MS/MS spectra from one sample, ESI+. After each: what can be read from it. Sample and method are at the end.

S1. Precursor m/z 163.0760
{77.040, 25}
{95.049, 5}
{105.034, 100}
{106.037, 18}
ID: Assigned ions: 105.034 C7H5O+, 95.049 C6H7O+, 77.040 C6H5+. Composition C10H11O2+; not identified further. Confidence 1.00. It comes off at 4.5 min.
Structure candidates, most likely first: Allyl benzoate, C=CCOC(=O)c1ccccc1 as [M+H]+: 0.23; Benzoylacetone, CC(=O)CC(=O)c1ccccc1 as [M+H]+: 0.11; 3-hydroxypropyl benzoate, O=C(OCCCO)c1ccccc1 as [M+H-H2O]+: 0.06; something else: 0.60

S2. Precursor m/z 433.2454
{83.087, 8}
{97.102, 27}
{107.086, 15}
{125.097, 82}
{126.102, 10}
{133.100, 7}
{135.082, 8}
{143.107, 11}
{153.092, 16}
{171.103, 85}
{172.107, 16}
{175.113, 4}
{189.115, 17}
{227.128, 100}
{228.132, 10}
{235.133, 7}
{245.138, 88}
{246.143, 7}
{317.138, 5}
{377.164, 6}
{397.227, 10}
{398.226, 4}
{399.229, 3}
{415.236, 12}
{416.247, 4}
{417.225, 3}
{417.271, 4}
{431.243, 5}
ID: Fragment formulas: 245.138 C12H21O5+, 227.128 C12H19O4+, 171.103 C9H15O3+. Best ion formula, uncertain: C21H37O9+. It comes off at 4.7 min.

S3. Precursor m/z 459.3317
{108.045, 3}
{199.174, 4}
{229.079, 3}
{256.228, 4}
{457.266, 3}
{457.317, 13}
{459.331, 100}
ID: No confident match or formula. It comes off at 5.4 min.

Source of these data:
Species: Homo sapiens
Instrument: maXis
Sample metadata: treatment: before probiotic supplement; method: C18 RP-UHPLC, positive, Bruker maXis Impact; clinical group: pregnant; material: rectal swab
Dataset: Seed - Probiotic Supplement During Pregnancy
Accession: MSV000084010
